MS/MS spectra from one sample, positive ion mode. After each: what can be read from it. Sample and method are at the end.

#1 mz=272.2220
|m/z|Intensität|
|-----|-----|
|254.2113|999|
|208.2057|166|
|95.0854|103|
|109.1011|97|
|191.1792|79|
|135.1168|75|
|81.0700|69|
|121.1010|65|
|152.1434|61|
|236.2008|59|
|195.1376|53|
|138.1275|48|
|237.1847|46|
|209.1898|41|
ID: Likely formula C15H29NO3 ([M+H]+, ion C15H30NO3+). Estimated probability 0.98. RT = 529 s.
Candidates for C15H29NO3 [M+H]+, with the chance of each: 15-amino-15-oxopentadecanoic acid, NC(=O)CCCCCCCCCCCCCC(=O)O (in silico), p=16%; none of these, p=84%
Peak assignments: 81.0700 C6H9+; 95.0854 C7H11+; 109.1011 C8H13+; 121.1010 C9H13+; 135.1168 C10H15+; 138.1275 C9H16N+; 152.1434 C10H18N+; 191.1792 C14H23+ (CH7NO3 lost); 195.1376 C12H19O2+ (C3H11NO lost); 208.2057 C14H26N+ (CH2O2 + H2O lost); 209.1898 C14H25O+ (CH5NO2 lost); 236.2008 C15H26NO+ (2 H2O lost); 237.1847 C15H25O2+ (H2O + NH3 lost); 254.2113 C15H28NO2+ (H2O lost)

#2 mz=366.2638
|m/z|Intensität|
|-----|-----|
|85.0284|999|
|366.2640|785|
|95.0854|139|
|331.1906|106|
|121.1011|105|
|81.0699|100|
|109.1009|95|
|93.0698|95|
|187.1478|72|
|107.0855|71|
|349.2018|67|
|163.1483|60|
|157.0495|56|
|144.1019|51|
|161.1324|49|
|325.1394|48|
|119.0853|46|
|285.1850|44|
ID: Level 3: CAR 14:3 | C21H35NO4 | [M+H]+. RT = 529 s.
Peak assignments: 81.0699 C6H9+; 85.0284 C4H5O2+; 93.0698 C7H9+; 95.0854 C7H11+; 107.0855 C8H11+; 109.1009 C8H13+; 119.0853 C9H11+; 121.1011 C9H13+; 144.1019 C7H14NO2+; 157.0495 C7H9O4+; 161.1324 C12H17+; 163.1483 C12H19+; 187.1478 C14H19+; 285.1850 C19H25O2+ (C2H11NO2 lost); 366.2640 C21H36NO4+ (precursor)

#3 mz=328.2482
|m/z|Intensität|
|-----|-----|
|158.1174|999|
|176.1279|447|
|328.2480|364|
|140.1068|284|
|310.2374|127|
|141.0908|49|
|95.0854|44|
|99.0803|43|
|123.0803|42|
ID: [M+H]+ of C18H33NO4; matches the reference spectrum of CC(C)CC1NC(=O)CCCCCCCC(C)OC(=O)CC1O. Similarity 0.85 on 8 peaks. RT = 530 s.
Peak assignments: 123.0803 C8H11O+; 140.1068 C8H14NO+; 158.1174 C8H16NO2+; 176.1279 C8H18NO3+; 310.2374 C18H32NO3+ (H2O lost); 328.2480 C18H34NO4+ (precursor)

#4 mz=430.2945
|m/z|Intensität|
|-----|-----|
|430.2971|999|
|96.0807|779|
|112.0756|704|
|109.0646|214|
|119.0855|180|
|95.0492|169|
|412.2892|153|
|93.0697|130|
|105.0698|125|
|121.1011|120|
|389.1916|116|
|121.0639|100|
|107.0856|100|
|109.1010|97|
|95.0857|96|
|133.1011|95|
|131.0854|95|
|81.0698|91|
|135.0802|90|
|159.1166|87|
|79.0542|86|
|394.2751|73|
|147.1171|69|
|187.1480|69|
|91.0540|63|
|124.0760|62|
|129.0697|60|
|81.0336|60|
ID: Composition C26H40NO4+; not identified further. Estimated probability 1.00. RT = 531 s.
Peak assignments: 79.0542 C6H7+; 81.0336 C5H5O+; 81.0698 C6H9+; 91.0540 C7H7+; 93.0697 C7H9+; 95.0492 C6H7O+; 95.0857 C7H11+; 96.0807 C6H10N+; 105.0698 C8H9+; 107.0856 C8H11+; 109.0646 C7H9O+; 109.1010 C8H13+; 112.0756 C6H10NO+; 119.0855 C9H11+; 121.0639 C8H9O+; 121.1011 C9H13+; 124.0760 C7H10NO+; 129.0697 C10H9+; 131.0854 C10H11+; 133.1011 C10H13+; 135.0802 C9H11O+; 147.1171 C11H15+; 159.1166 C12H15+; 187.1480 C14H19+; 430.2971 C26H40NO4+ (precursor)

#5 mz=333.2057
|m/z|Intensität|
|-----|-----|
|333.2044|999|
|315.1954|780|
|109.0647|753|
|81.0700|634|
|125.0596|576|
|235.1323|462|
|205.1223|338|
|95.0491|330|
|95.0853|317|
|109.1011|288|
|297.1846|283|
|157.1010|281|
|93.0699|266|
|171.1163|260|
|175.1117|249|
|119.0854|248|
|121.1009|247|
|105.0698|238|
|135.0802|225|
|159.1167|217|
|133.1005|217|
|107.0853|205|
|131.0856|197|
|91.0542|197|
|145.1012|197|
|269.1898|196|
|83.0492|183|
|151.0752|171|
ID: Composition C20H29O4+; not identified further. Estimated probability 1.00. RT = 531 s.
Peak assignments: 81.0700 C6H9+; 83.0492 C5H7O+; 91.0542 C7H7+; 93.0699 C7H9+; 95.0491 C6H7O+; 95.0853 C7H11+; 105.0698 C8H9+; 107.0853 C8H11+; 109.0647 C7H9O+; 109.1011 C8H13+; 119.0854 C9H11+; 121.1009 C9H13+; 125.0596 C7H9O2+; 131.0856 C10H11+; 133.1005 C10H13+; 135.0802 C9H11O+; 145.1012 C11H13+; 151.0752 C9H11O2+; 157.1010 C12H13+; 159.1167 C12H15+; 171.1163 C13H15+; 175.1117 C12H15O+; 205.1223 C13H17O2+; 235.1323 C14H19O3+ (C6H10O lost); 269.1898 C19H25O+ (CH2O2 + H2O lost); 297.1846 C20H25O2+ (2 H2O lost); 315.1954 C20H27O3+ (H2O lost); 333.2044 C20H29O4+ (precursor)

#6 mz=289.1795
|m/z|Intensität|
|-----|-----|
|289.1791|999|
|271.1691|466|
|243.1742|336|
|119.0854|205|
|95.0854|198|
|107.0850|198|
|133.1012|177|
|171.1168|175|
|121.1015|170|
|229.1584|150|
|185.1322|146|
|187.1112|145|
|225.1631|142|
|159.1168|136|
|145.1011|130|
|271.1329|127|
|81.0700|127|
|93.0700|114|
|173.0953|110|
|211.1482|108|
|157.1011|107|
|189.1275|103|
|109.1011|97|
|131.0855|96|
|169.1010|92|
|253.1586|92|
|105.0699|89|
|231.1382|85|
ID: Composition C18H25O3+; not identified further. Estimated probability 0.99. RT = 532 s.
Peak assignments: 81.0700 C6H9+; 93.0700 C7H9+; 95.0854 C7H11+; 105.0699 C8H9+; 107.0850 C8H11+; 109.1011 C8H13+; 119.0854 C9H11+; 121.1015 C9H13+; 131.0855 C10H11+; 133.1012 C10H13+; 145.1011 C11H13+; 157.1011 C12H13+; 159.1168 C12H15+; 169.1010 C13H13+; 171.1168 C13H15+; 173.0953 C12H13O+; 185.1322 C14H17+; 187.1112 C13H15O+; 189.1275 C13H17O+; 211.1482 C16H19+ (C2H6O3 lost); 225.1631 C17H21+ (CH2O2 + H2O lost); 229.1584 C16H21O+ (C2H4O2 lost); 231.1382 C15H19O2+ (C3H6O lost); 243.1742 C17H23O+ (CH2O2 lost); 253.1586 C18H21O+ (2 H2O lost); 271.1691 C18H23O2+ (H2O lost); 289.1791 C18H25O3+ (precursor)

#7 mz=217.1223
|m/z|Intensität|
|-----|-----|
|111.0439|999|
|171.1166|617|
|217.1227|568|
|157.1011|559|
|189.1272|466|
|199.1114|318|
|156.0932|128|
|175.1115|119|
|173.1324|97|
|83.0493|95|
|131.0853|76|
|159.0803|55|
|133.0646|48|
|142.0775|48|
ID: Composition C14H17O2+; not identified further. Estimated probability 1.00. RT = 534 s.
Peak assignments: 83.0493 C5H7O+; 111.0439 C6H7O2+; 131.0853 C10H11+ (C4H6O2 lost); 133.0646 C9H9O+ (C5H8O lost); 156.0932 C12H12+•; 157.1011 C12H13+ (C2H4O2 lost); 159.0803 C11H11O+ (C3H6O lost); 171.1166 C13H15+ (CH2O2 lost); 173.1324 C13H17+ (CO2 lost); 175.1115 C12H15O+ (C2H2O lost); 189.1272 C13H17O+ (CO lost); 199.1114 C14H15O+ (H2O lost); 217.1227 C14H17O2+ (precursor)

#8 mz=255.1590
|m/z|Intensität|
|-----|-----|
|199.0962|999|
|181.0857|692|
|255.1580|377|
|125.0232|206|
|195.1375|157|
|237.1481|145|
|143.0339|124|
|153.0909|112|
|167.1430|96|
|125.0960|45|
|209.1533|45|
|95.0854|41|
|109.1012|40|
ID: Composition C14H23O4+; not identified further. Estimated probability 0.99. RT = 537 s.
Peak assignments: 95.0854 C7H11+; 109.1012 C8H13+; 125.0232 C6H5O3+; 125.0960 C8H13O+; 143.0339 C6H7O4+; 153.0909 C9H13O2+; 167.1430 C11H19O+ (C3H4O3 lost); 181.0857 C10H13O3+ (C4H10O lost); 195.1375 C12H19O2+ (C2H4O2 lost); 199.0962 C10H15O4+ (C4H8 lost); 209.1533 C13H21O2+ (CH2O2 lost); 237.1481 C14H21O3+ (H2O lost); 255.1580 C14H23O4+ (precursor)

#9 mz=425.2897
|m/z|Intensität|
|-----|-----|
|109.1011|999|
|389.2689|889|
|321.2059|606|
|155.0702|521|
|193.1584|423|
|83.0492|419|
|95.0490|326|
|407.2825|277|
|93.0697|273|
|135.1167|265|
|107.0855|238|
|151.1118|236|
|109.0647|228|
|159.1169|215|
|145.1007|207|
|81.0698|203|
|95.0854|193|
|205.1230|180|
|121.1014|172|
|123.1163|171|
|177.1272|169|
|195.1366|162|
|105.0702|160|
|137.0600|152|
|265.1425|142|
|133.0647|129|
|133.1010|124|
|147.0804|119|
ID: Composition C24H41O6+; not identified further. Estimated probability 1.00. RT = 537 s.
Peak assignments: 81.0698 C6H9+; 83.0492 C5H7O+; 93.0697 C7H9+; 95.0490 C6H7O+; 95.0854 C7H11+; 105.0702 C8H9+; 107.0855 C8H11+; 109.0647 C7H9O+; 109.1011 C8H13+; 121.1014 C9H13+; 123.1163 C9H15+; 133.0647 C9H9O+; 133.1010 C10H13+; 135.1167 C10H15+; 137.0600 C8H9O2+; 145.1007 C11H13+; 147.0804 C10H11O+; 151.1118 C10H15O+; 155.0702 C8H11O3+; 159.1169 C12H15+; 177.1272 C12H17O+; 193.1584 C13H21O+; 205.1230 C13H17O2+; 265.1425 C15H21O4+; 321.2059 C19H29O4+; 389.2689 C24H37O4+ (2 H2O lost)

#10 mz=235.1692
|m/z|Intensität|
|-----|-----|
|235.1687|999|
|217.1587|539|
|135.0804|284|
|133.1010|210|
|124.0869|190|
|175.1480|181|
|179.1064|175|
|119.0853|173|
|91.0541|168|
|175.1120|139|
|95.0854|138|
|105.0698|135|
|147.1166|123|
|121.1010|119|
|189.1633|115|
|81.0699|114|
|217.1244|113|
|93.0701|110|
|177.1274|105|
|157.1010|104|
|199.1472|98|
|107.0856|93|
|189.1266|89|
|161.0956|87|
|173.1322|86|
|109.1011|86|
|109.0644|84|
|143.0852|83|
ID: Composition C15H23O2+; not identified further. Estimated probability 1.00. RT = 540 s.
Peak assignments: 81.0699 C6H9+; 91.0541 C7H7+; 93.0701 C7H9+; 95.0854 C7H11+; 105.0698 C8H9+; 107.0856 C8H11+; 109.0644 C7H9O+; 109.1011 C8H13+; 119.0853 C9H11+; 121.1010 C9H13+; 133.1010 C10H13+; 135.0804 C9H11O+; 147.1166 C11H15+ (C4H8O2 lost); 157.1010 C12H13+ (C3H10O2 lost); 161.0956 C11H13O+ (C4H10O lost); 173.1322 C13H17+ (C2H6O2 lost); 175.1120 C12H15O+ (C3H8O lost); 175.1480 C13H19+ (C2H4O2 lost); 177.1274 C12H17O+ (C3H6O lost); 179.1064 C11H15O2+ (C4H8 lost); 189.1266 C13H17O+ (C2H6O lost); 189.1633 C14H21+ (CH2O2 lost); 199.1472 C15H19+ (2 H2O lost); 217.1587 C15H21O+ (H2O lost); 235.1687 C15H23O2+ (precursor)

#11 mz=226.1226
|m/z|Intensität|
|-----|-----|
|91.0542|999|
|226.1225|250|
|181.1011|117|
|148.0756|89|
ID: Composition C15H16NO+; not identified further. Estimated probability 1.00. RT = 541 s.
Peak assignments: 91.0542 C7H7+; 148.0756 C9H10NO+ (C6H6 lost); 181.1011 C14H13+ (CH3NO lost); 226.1225 C15H16NO+ (precursor)

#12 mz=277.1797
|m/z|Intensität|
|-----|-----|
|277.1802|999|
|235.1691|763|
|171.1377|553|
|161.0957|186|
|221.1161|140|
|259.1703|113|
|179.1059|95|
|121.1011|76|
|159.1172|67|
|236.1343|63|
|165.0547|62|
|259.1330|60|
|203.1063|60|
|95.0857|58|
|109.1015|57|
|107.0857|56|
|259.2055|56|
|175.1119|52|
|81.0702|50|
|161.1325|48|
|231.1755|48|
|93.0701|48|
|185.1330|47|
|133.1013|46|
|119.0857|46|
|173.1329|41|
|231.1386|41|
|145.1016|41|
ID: Composition C17H25O3+; not identified further. Estimated probability 0.99. RT = 543 s.
Peak assignments: 81.0702 C6H9+; 93.0701 C7H9+; 95.0857 C7H11+; 107.0857 C8H11+; 109.1015 C8H13+; 119.0857 C9H11+; 121.1011 C9H13+; 133.1013 C10H13+; 145.1016 C11H13+; 159.1172 C12H15+; 161.0957 C11H13O+; 161.1325 C12H17+; 165.0547 C9H9O3+; 171.1377 C10H19O2+; 173.1329 C13H17+; 175.1119 C12H15O+; 179.1059 C11H15O2+ (C6H10O lost); 185.1330 C14H17+ (C3H8O3 lost); 203.1063 C13H15O2+ (C4H10O lost); 221.1161 C13H17O3+ (C4H8 lost); 231.1386 C15H19O2+ (C2H6O lost); 235.1691 C15H23O2+ (C2H2O lost); 277.1802 C17H25O3+ (precursor)

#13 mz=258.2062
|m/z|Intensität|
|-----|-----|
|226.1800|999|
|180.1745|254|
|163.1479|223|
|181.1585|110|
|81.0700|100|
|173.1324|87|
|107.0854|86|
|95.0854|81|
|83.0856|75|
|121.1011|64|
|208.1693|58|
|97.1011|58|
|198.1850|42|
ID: Composition C14H28NO3+; not identified further. Likely class: Fatty Acyls. Estimated probability 1.00. RT = 544 s.
Peak assignments: 81.0700 C6H9+; 83.0856 C6H11+; 95.0854 C7H11+; 97.1011 C7H13+; 107.0854 C8H11+; 121.1011 C9H13+; 163.1479 C12H19+ (C2H9NO3 lost); 173.1324 C13H17+ (CH11NO3 lost); 180.1745 C12H22N+ (C2H6O3 lost); 181.1585 C12H21O+ (C2H7NO2 lost); 198.1850 C12H24NO+ (C2H4O2 lost); 208.1693 C13H22NO+ (CH6O2 lost); 226.1800 C13H24NO2+ (CH4O lost)

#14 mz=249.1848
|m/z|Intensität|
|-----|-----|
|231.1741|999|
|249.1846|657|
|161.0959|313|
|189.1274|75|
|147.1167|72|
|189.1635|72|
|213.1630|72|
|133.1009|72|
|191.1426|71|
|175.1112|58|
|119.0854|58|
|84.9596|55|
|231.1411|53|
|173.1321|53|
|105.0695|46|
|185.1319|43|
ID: Likely formula C16H24O2 ([M+H]+, ion C16H25O2+). Estimated probability 0.83. RT = 545 s.
Peak assignments: 105.0695 C8H9+; 119.0854 C9H11+; 133.1009 C10H13+; 147.1167 C11H15+; 161.0959 C11H13O+ (C5H12O lost); 173.1321 C13H17+ (C3H8O2 lost); 175.1112 C12H15O+ (C4H10O lost); 185.1319 C14H17+ (C2H8O2 lost); 189.1274 C13H17O+ (C3H8O lost); 189.1635 C14H21+ (C2H4O2 lost); 191.1426 C13H19O+ (C3H6O lost); 213.1630 C16H21+ (2 H2O lost); 231.1741 C16H23O+ (H2O lost); 249.1846 C16H25O2+ (precursor)

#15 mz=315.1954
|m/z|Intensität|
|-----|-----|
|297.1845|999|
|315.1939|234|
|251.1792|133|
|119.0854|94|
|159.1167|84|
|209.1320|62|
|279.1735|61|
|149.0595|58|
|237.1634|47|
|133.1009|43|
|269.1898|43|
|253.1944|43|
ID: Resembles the [M+H-H2O]+ spectrum of Dehydrocholic acid (CC(CCC(=O)O)C1CCC2C3C(=O)CC4CC(=O)CCC4(C)C3CC(=O)C12C, m/z 385.2373); the precursor differs by -C4H6O. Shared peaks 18, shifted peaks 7. Ion formula C20H27O3+. Treat the relationship as a lead only. RT = 545 s.
Peak assignments: 119.0854 C9H11+; 159.1167 C12H15+; 209.1320 C16H17+; 237.1634 C18H21+ (C2H6O3 lost); 251.1792 C19H23+ (CH2O2 + H2O lost); 269.1898 C19H25O+ (CH2O2 lost); 279.1735 C20H23O+ (2 H2O lost); 297.1845 C20H25O2+ (H2O lost); 315.1939 C20H27O3+ (precursor)

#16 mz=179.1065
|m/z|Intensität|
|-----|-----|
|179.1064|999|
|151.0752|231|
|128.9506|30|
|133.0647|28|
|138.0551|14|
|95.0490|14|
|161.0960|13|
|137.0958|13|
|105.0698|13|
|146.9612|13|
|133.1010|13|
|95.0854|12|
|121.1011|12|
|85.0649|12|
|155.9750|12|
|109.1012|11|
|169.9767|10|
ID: Composition C11H15O2+; not identified further. Estimated probability 1.00. RT = 545 s.
Peak assignments: 85.0649 C5H9O+ (C6H6O lost); 95.0490 C6H7O+ (C5H8O lost); 95.0854 C7H11+ (C4H4O2 lost); 105.0698 C8H9+ (C3H6O2 lost); 109.1012 C8H13+ (C3H2O2 lost); 121.1011 C9H13+ (C2H2O2 lost); 133.0647 C9H9O+ (C2H6O lost); 133.1010 C10H13+ (CH2O2 lost); 137.0958 C9H13O+ (C2H2O lost); 151.0752 C9H11O2+ (C2H4 lost); 161.0960 C11H13O+ (H2O lost); 179.1064 C11H15O2+ (precursor)

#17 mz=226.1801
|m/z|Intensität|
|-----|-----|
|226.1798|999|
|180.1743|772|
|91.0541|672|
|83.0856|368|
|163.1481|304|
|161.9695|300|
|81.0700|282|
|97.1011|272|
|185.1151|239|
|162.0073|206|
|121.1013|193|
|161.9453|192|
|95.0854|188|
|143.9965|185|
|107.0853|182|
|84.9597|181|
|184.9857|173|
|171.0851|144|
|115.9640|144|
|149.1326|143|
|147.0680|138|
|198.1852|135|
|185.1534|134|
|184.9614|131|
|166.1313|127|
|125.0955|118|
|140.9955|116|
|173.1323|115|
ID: Composition C13H24NO2+; not identified further. Estimated probability 0.98. RT = 546 s.
Peak assignments: 81.0700 C6H9+; 83.0856 C6H11+; 91.0541 C7H7+; 95.0854 C7H11+; 97.1011 C7H13+; 107.0853 C8H11+; 121.1013 C9H13+; 125.0955 C8H13O+; 149.1326 C11H17+ (C2H7NO2 lost); 163.1481 C12H19+ (CH5NO2 lost); 173.1323 C13H17+ (2 H2O + NH3 lost); 180.1743 C12H22N+ (CH2O2 lost); 185.1534 C11H21O2+ (C2H3N lost); 198.1852 C12H24NO+ (CO lost); 226.1798 C13H24NO2+ (precursor)

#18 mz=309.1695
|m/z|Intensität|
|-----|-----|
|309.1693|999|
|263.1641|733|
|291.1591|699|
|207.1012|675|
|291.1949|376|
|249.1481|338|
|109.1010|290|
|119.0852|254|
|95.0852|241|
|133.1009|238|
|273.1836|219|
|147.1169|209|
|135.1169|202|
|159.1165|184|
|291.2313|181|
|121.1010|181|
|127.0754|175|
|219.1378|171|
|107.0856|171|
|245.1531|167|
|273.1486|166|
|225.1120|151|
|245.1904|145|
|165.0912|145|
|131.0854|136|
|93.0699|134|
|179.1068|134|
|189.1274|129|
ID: Composition C17H25O5+; not identified further. Estimated probability 0.99. RT = 550 s.
Peak assignments: 93.0699 C7H9+; 95.0852 C7H11+; 107.0856 C8H11+; 109.1010 C8H13+; 119.0852 C9H11+; 121.1010 C9H13+; 127.0754 C7H11O2+; 131.0854 C10H11+; 133.1009 C10H13+; 135.1169 C10H15+; 147.1169 C11H15+; 159.1165 C12H15+; 165.0912 C10H13O2+; 179.1068 C11H15O2+; 189.1274 C13H17O+; 207.1012 C12H15O3+; 219.1378 C14H19O2+ (C3H6O3 lost); 225.1120 C12H17O4+ (C5H8O lost); 245.1531 C16H21O2+ (CH2O2 + H2O lost); 249.1481 C15H21O3+ (C2H4O2 lost); 263.1641 C16H23O3+ (CH2O2 lost); 273.1486 C17H21O3+ (2 H2O lost); 291.1591 C17H23O4+ (H2O lost); 309.1693 C17H25O5+ (precursor)

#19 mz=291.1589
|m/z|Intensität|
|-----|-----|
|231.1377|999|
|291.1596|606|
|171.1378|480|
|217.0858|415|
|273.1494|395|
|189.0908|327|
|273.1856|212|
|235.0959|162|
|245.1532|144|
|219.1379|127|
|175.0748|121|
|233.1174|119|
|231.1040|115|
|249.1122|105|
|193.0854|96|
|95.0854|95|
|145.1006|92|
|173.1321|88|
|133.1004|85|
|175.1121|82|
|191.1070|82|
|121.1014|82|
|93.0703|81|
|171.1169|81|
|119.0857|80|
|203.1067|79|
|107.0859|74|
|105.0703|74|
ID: Composition C17H23O4+; not identified further. Estimated probability 1.00. Possibly an in-source product of scan 18. RT = 550 s.
Peak assignments: 93.0703 C7H9+; 95.0854 C7H11+; 105.0703 C8H9+; 107.0859 C8H11+; 119.0857 C9H11+; 121.1014 C9H13+; 133.1004 C10H13+; 145.1006 C11H13+; 171.1169 C13H15+; 171.1378 C10H19O2+; 173.1321 C13H17+; 175.0748 C11H11O2+; 175.1121 C12H15O+; 189.0908 C12H13O2+; 191.1070 C12H15O2+; 193.0854 C11H13O3+ (C6H10O lost); 203.1067 C13H15O2+ (C4H8O2 lost); 217.0858 C13H13O3+ (C4H10O lost); 219.1379 C14H19O2+ (C3H4O2 lost); 231.1377 C15H19O2+ (C2H4O2 lost); 233.1174 C14H17O3+ (C3H6O lost); 235.0959 C13H15O4+ (C4H8 lost); 245.1532 C16H21O2+ (CH2O2 lost); 249.1122 C14H17O4+ (C3H6 lost); 291.1596 C17H23O4+ (precursor)

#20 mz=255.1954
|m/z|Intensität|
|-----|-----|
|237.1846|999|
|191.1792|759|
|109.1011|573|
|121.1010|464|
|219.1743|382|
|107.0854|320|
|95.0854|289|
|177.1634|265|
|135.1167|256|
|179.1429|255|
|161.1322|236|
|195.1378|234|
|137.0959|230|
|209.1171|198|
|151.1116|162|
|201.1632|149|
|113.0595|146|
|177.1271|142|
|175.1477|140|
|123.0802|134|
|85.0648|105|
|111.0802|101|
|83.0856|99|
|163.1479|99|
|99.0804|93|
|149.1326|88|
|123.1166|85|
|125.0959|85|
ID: Composition C15H27O3+; not identified further. Estimated probability 1.00. RT = 554 s.
Peak assignments: 83.0856 C6H11+; 85.0648 C5H9O+; 95.0854 C7H11+; 99.0804 C6H11O+; 107.0854 C8H11+; 109.1011 C8H13+; 111.0802 C7H11O+; 113.0595 C6H9O2+; 121.1010 C9H13+; 123.0802 C8H11O+; 123.1166 C9H15+; 125.0959 C8H13O+; 135.1167 C10H15+; 137.0959 C9H13O+; 149.1326 C11H17+; 151.1116 C10H15O+; 161.1322 C12H17+ (C3H10O3 lost); 163.1479 C12H19+ (C3H8O3 lost); 175.1477 C13H19+ (C2H8O3 lost); 177.1271 C12H17O+ (C3H10O2 lost); 177.1634 C13H21+ (C2H6O3 lost); 179.1429 C12H19O+ (C3H8O2 lost); 191.1792 C14H23+ (CH2O2 + H2O lost); 195.1378 C12H19O2+ (C3H8O lost); 201.1632 C15H21+ (3 H2O lost); 219.1743 C15H23O+ (2 H2O lost); 237.1846 C15H25O2+ (H2O lost)

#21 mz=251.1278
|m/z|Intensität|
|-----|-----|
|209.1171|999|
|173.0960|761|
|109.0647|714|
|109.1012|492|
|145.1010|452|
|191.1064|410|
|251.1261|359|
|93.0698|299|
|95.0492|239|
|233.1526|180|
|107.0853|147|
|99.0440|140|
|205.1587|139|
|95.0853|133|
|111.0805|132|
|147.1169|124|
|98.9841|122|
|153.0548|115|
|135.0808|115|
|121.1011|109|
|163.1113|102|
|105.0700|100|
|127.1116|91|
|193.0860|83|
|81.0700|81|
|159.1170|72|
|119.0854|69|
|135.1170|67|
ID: Composition C14H19O4+; not identified further. Estimated probability 1.00. RT = 556 s.
Peak assignments: 81.0700 C6H9+; 93.0698 C7H9+; 95.0492 C6H7O+; 95.0853 C7H11+; 99.0440 C5H7O2+; 105.0700 C8H9+; 107.0853 C8H11+; 109.0647 C7H9O+; 109.1012 C8H13+; 111.0805 C7H11O+; 119.0854 C9H11+; 121.1011 C9H13+; 127.1116 C8H15O+; 135.0808 C9H11O+; 135.1170 C10H15+; 145.1010 C11H13+; 147.1169 C11H15+; 153.0548 C8H9O3+ (C6H10O lost); 159.1170 C12H15+ (C2H4O4 lost); 163.1113 C11H15O+ (C3H4O3 lost); 173.0960 C12H13O+ (C2H6O3 lost); 191.1064 C12H15O2+ (C2H4O2 lost); 193.0860 C11H13O3+ (C3H6O lost); 209.1171 C12H17O3+ (C2H2O lost); 251.1261 C14H19O4+ (precursor)

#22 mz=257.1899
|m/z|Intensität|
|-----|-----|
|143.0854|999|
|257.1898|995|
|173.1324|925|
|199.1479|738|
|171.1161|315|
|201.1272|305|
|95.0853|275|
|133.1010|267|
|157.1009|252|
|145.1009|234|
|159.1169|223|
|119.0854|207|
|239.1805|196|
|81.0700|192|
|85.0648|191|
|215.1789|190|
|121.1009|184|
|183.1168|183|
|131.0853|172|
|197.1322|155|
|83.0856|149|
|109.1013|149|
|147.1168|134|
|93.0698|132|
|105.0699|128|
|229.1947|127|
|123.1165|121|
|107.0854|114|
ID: Composition C18H25O+; not identified further. Estimated probability 1.00. RT = 556 s.
Peak assignments: 81.0700 C6H9+; 83.0856 C6H11+; 85.0648 C5H9O+; 93.0698 C7H9+; 95.0853 C7H11+; 105.0699 C8H9+; 107.0854 C8H11+; 109.1013 C8H13+; 119.0854 C9H11+; 121.1009 C9H13+; 123.1165 C9H15+; 131.0853 C10H11+; 133.1010 C10H13+; 143.0854 C11H11+; 145.1009 C11H13+; 147.1168 C11H15+; 157.1009 C12H13+; 159.1169 C12H15+ (C6H10O lost); 171.1161 C13H15+ (C5H10O lost); 173.1324 C13H17+ (C5H8O lost); 183.1168 C14H15+ (C4H10O lost); 197.1322 C15H17+ (C3H8O lost); 199.1479 C15H19+ (C3H6O lost); 201.1272 C14H17O+ (C4H8 lost); 215.1789 C16H23+ (C2H2O lost); 229.1947 C17H25+ (CO lost); 257.1898 C18H25O+ (precursor)

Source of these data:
Source given for the study: environmental samples
Mass spectrometer: Q Exactive
Preparation in this study: PPL solid-phase extraction of seawater DOM acidified to different pH; non-targeted LC-MS/MS on Q Exactive.
Extract: PPL solid-phase extraction at pH 6
Material: seawater dissolved organic matter
Setting: coastal pier, seawater
Treatment: sample pH 6 before extraction
Data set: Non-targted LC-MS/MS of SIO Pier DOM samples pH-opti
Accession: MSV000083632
